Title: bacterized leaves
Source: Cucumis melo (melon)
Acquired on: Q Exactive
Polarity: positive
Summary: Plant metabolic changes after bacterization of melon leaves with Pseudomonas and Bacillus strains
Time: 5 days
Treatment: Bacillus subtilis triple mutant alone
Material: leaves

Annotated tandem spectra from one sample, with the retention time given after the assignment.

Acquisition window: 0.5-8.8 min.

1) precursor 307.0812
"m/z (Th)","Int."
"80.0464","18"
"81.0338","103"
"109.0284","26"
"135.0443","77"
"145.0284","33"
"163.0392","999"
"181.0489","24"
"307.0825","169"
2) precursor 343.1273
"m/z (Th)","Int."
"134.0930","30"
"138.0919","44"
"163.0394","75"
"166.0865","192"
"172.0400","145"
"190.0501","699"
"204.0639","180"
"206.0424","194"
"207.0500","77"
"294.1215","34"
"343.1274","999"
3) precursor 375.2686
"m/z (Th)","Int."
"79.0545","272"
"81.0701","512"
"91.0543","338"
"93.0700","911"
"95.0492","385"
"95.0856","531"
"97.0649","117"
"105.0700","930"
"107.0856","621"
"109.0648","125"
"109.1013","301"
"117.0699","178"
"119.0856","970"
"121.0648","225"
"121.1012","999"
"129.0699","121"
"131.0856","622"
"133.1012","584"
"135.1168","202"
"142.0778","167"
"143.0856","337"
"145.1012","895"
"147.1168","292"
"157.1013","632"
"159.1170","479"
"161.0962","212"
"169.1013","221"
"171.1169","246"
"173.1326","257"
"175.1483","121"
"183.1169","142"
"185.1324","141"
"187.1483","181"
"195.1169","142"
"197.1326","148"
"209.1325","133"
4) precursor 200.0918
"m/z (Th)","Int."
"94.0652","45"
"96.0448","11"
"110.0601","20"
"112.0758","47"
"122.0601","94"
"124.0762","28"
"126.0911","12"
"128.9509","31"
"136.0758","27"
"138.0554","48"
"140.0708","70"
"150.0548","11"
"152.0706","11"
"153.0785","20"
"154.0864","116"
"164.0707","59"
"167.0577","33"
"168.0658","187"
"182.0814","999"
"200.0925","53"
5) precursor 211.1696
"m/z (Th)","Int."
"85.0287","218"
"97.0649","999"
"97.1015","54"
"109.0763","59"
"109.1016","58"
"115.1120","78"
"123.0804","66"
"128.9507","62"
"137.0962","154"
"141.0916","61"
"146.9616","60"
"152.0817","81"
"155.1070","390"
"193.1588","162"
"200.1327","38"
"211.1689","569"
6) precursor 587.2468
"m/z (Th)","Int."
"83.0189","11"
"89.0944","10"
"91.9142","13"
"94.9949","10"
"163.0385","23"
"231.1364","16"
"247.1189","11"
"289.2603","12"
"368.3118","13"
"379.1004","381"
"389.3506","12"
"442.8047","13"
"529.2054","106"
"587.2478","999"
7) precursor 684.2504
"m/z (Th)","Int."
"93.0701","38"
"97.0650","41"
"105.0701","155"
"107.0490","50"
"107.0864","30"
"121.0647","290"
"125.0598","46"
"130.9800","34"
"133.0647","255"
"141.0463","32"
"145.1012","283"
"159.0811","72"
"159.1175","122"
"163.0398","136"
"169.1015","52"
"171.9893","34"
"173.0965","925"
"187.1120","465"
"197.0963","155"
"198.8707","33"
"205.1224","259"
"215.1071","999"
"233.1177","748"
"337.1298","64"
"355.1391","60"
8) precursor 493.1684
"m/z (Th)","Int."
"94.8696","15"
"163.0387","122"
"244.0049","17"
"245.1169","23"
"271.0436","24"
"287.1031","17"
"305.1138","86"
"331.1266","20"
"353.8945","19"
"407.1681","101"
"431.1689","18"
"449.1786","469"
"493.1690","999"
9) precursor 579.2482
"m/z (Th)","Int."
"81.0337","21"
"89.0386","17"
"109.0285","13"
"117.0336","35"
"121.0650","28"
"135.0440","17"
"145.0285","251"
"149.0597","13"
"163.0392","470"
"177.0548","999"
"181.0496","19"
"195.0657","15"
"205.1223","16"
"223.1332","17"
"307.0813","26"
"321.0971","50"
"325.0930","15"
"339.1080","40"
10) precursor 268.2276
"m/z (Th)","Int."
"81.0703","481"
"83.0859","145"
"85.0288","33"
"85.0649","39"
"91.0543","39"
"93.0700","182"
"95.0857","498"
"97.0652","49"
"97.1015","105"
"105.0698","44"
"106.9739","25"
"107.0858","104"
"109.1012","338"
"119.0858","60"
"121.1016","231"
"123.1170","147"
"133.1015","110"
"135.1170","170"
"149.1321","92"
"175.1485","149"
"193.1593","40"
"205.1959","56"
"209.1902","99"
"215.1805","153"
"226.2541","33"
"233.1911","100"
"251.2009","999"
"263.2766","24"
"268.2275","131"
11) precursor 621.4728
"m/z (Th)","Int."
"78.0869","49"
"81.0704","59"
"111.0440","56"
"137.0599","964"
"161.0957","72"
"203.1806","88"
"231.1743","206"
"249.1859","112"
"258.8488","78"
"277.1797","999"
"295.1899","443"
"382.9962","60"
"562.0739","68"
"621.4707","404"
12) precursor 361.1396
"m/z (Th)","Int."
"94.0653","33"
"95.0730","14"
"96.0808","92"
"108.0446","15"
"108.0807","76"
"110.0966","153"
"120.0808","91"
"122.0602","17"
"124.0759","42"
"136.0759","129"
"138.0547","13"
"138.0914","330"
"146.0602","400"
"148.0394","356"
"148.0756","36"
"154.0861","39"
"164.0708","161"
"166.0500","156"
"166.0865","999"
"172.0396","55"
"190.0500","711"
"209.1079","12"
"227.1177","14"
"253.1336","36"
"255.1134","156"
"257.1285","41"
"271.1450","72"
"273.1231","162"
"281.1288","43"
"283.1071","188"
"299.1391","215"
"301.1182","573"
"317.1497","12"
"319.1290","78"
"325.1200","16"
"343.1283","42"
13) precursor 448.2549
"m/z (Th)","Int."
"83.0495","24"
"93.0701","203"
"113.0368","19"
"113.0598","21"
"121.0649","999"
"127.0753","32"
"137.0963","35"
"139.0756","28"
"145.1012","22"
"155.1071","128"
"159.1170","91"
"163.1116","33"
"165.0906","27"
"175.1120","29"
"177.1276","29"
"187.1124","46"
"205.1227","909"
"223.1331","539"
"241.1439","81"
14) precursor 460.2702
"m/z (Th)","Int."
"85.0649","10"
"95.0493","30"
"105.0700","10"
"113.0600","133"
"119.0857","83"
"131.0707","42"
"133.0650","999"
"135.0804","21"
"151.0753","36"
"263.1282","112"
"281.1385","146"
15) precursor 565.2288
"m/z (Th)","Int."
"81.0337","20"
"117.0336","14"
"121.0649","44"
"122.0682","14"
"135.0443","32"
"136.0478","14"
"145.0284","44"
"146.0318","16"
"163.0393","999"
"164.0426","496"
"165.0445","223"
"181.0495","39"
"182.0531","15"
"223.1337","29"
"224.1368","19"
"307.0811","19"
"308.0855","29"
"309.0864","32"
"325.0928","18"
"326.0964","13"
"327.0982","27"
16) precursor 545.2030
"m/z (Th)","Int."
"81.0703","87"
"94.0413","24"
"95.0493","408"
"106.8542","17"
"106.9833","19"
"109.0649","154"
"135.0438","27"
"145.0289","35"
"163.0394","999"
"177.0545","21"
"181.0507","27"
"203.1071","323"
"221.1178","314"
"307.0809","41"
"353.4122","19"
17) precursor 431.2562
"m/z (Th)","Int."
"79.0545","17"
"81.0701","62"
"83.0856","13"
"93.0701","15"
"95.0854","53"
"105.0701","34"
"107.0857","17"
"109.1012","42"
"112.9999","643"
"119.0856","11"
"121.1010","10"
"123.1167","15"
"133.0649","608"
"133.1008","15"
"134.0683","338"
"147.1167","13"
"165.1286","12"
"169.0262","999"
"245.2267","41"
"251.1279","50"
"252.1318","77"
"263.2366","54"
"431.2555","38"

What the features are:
1 (307.0812): The ion is C15H15O7+. tR 3.1 min.
Assigned peaks: 307.0825 = C15H15O7+ precursor; 163.0392 = C9H7O3+; 135.0443 = C8H7O2+; 81.0338 = C5H5O+
2 (343.1273): The ion is C16H20N2NaO5+. Another ion of the same compound would help confirm this. tR 2.3 min.
Assigned peaks: 343.1274 = C16H20N2NaO5+ precursor; 207.0500 = C8H10NNaO4+•; 206.0424 = C8H9NNaO4+; 204.0639 = C9H11NNaO3+; 190.0501 = C10H8NO3+; 172.0400 = C10H6NO2+; 166.0865 = C9H12NO2+; 163.0394 = C9H7O3+; 138.0919 = C8H12NO+
3 (375.2686): Tentative composition C27H35O+. tR 5.5 min.
Assigned peaks: 209.1325 = C16H17+; 197.1326 = C15H17+; 195.1169 = C15H15+; 187.1483 = C14H19+; 185.1324 = C14H17+; 183.1169 = C14H15+; 175.1483 = C13H19+; 173.1326 = C13H17+; 171.1169 = C13H15+; 169.1013 = C13H13+; 161.0962 = C11H13O+; 159.1170 = C12H15+; 157.1013 = C12H13+; 147.1168 = C11H15+; 145.1012 = C11H13+; 143.0856 = C11H11+; 142.0778 = C11H10+•; 135.1168 = C10H15+; 133.1012 = C10H13+; 131.0856 = C10H11+; 129.0699 = C10H9+; 121.1012 = C9H13+; 121.0648 = C8H9O+; 119.0856 = C9H11+; 117.0699 = C9H9+; 109.1013 = C8H13+; 109.0648 = C7H9O+; 107.0856 = C8H11+; 105.0700 = C8H9+; 97.0649 = C6H9O+; 95.0856 = C7H11+; 95.0492 = C6H7O+; 93.0700 = C7H9+; 91.0543 = C7H7+; 81.0701 = C6H9+; 79.0545 = C6H7+
4 (200.0918): Ion C9H14NO4+, likely [M+H]+ of C9H13NO4; structure open. tR 0.6 min.
Assigned peaks: 200.0925 = C9H14NO4+ precursor; 182.0814 = C9H12NO3+ (loss of H2O); 168.0658 = C8H10NO3+ (loss of CH4O); 164.0707 = C9H10NO2+ (loss of 2 H2O); 154.0864 = C8H12NO2+ (loss of CH2O2); 140.0708 = C7H10NO2+ (loss of C2H4O2); 138.0554 = C7H8NO2+ (loss of C2H6O2); 122.0601 = C7H8NO+ (loss of C2H6O3); 112.0758 = C6H10NO+ (loss of C3H4O3); 94.0652 = C6H8N+
5 (211.1696): The ion is C13H23O2+. tR 5.0 min.
Assigned peaks: 211.1689 = C13H23O2+ precursor; 193.1588 = C13H21O+ (loss of H2O); 155.1070 = C9H15O2+ (loss of C4H8); 141.0916 = C8H13O2+ (loss of C5H10); 137.0962 = C9H13O+ (loss of C4H10O); 123.0804 = C8H11O+ (loss of C5H12O); 115.1120 = C7H15O+ (loss of C6H8O); 109.1016 = C8H13+; 97.1015 = C7H13+; 97.0649 = C6H9O+; 85.0287 = C4H5O2+
6 (587.2468): Ion C29H40NaO11+, likely [M+Na]+ of C29H40O11; structure open. tR 3.1 min.
Assigned peaks: 587.2478 = C29H40NaO11+ precursor; 529.2054 = C26H34NaO10+ (loss of C3H6O); 379.1004 = C16H20NaO9+; 231.1364 = C13H20NaO2+; 163.0385 = C9H7O3+
7 (684.2504): Tentative composition C31H42NO16+. tR 3.2 min.
Assigned peaks: 355.1391 = C17H23O8+; 337.1298 = C17H21O7+; 233.1177 = C14H17O3+; 215.1071 = C14H15O2+; 205.1224 = C13H17O2+; 197.0963 = C14H13O+; 187.1120 = C13H15O+; 173.0965 = C12H13O+; 169.1015 = C13H13+; 163.0398 = C9H7O3+; 159.1175 = C12H15+; 159.0811 = C11H11O+; 145.1012 = C11H13+; 133.0647 = C9H9O+; 125.0598 = C7H9O2+; 121.0647 = C8H9O+; 107.0490 = C7H7O+; 105.0701 = C8H9+; 97.0650 = C6H9O+
8 (493.1684): Ion C22H30NaO11+, likely [M+Na]+ of C22H30O11; structure open. tR 2.6 min.
Assigned peaks: 493.1690 = C22H30NaO11+ precursor; 449.1786 = C21H30NaO9+ (loss of CO2); 407.1681 = C19H28NaO8+ (loss of C3H2O3); 271.0436 = C9H12NaO8+; 245.1169 = C15H17O3+; 163.0387 = C9H7O3+
9 (579.2482): Best formula C33H33F3N2O4 as [M+H]+; not identified further. tR 3.0 min.
Assigned peaks: 177.0548 = C10H9O3+; 163.0392 = C9H7O3+; 145.0285 = C9H5O2+
10 (268.2276): The ion is C16H30NO2+. tR 4.6 min.
Assigned peaks: 268.2275 = C16H30NO2+ precursor; 251.2009 = C16H27O2+ (loss of NH3); 233.1911 = C16H25O+ (loss of H2O + NH3); 215.1805 = C16H23+ (loss of 2 H2O + NH3); 209.1902 = C14H25O+ (loss of C2H5NO); 205.1959 = C15H25+ (loss of CH5NO2); 193.1593 = C13H21O+ (loss of C3H9NO); 175.1485 = C13H19+ (loss of C3H11NO2); 149.1321 = C11H17+; 135.1170 = C10H15+; 133.1015 = C10H13+; 123.1170 = C9H15+; 121.1016 = C9H13+; 119.0858 = C9H11+; 109.1012 = C8H13+; 107.0858 = C8H11+; 105.0698 = C8H9+; 97.1015 = C7H13+; 97.0652 = C6H9O+; 95.0857 = C7H11+; 93.0700 = C7H9+; 83.0859 = C6H11+; 81.0703 = C6H9+
11 (621.4728): Tentative composition C37H65O7+. tR 6.2 min.
Assigned peaks: 621.4707 = C37H65O7+ precursor; 295.1899 = C17H27O4+; 277.1797 = C17H25O3+; 249.1859 = C16H25O2+; 231.1743 = C16H23O+; 203.1806 = C15H23+; 161.0957 = C11H13O+; 137.0599 = C8H9O2+; 111.0440 = C6H7O2+; 81.0704 = C6H9+
12 (361.1396): Ion C18H21N2O6+, likely [M+H]+ of C18H20N2O6; structure open. tR 2.4 min.
Assigned peaks: 343.1283 = C18H19N2O5+ (loss of H2O); 319.1290 = C16H19N2O5+ (loss of C2H2O); 301.1182 = C16H17N2O4+ (loss of C2H4O2); 299.1391 = C17H19N2O3+ (loss of CH2O3); 283.1071 = C16H15N2O3+ (loss of C2H6O3); 281.1288 = C17H17N2O2+ (loss of CH4O4); 273.1231 = C15H17N2O3+ (loss of C3H4O3); 271.1450 = C16H19N2O2+ (loss of C2H2O4); 257.1285 = C15H17N2O2+; 255.1134 = C15H15N2O2+; 190.0500 = C10H8NO3+; 172.0396 = C10H6NO2+; 166.0865 = C9H12NO2+; 166.0500 = C8H8NO3+; 164.0708 = C9H10NO2+; 148.0394 = C8H6NO2+; 146.0602 = C9H8NO+; 138.0914 = C8H12NO+; 136.0759 = C8H10NO+; 124.0759 = C7H10NO+; 120.0808 = C8H10N+; 110.0966 = C7H12N+; 108.0807 = C7H10N+; 96.0808 = C6H10N+
13 (448.2549): Tentative composition C21H38NO9+. tR 1.4 min.
Assigned peaks: 241.1439 = C13H21O4+; 223.1331 = C13H19O3+; 205.1227 = C13H17O2+; 187.1124 = C13H15O+; 159.1170 = C12H15+; 155.1071 = C9H15O2+; 121.0649 = C8H9O+; 93.0701 = C7H9+
14 (460.2702): Tentative composition C26H38NO6+. tR 5.0 min.
Assigned peaks: 281.1385 = C15H21O5+; 263.1282 = C15H19O4+; 133.0650 = C9H9O+; 131.0707 = C6H11O3+; 119.0857 = C9H11+; 113.0600 = C6H9O2+
15 (565.2288): Ion C28H37O12+, likely [M+H]+ of C28H36O12; structure open. tR 2.7 min.
Assigned peaks: 163.0393 = C9H7O3+; 145.0284 = C9H5O2+; 121.0649 = C8H9O+
16 (545.2030): The ion is C28H33O11+. tR 2.9 min.
Assigned peaks: 307.0809 = C15H15O7+; 221.1178 = C13H17O3+; 203.1071 = C13H15O2+; 163.0394 = C9H7O3+; 109.0649 = C7H9O+; 95.0493 = C6H7O+; 81.0703 = C6H9+
17 (431.2562): The ion is C22H40O6P+. Another ion of the same compound would help confirm this. tR 5.2 min.
Assigned peaks: 431.2555 = C22H40O6P+ precursor; 263.2366 = C18H31O+; 245.2267 = C18H29+; 169.0262 = C4H10O5P+; 133.0649 = C9H9O+; 112.9999 = CH6O4P+; 109.1012 = C8H13+; 95.0854 = C7H11+; 81.0701 = C6H9+
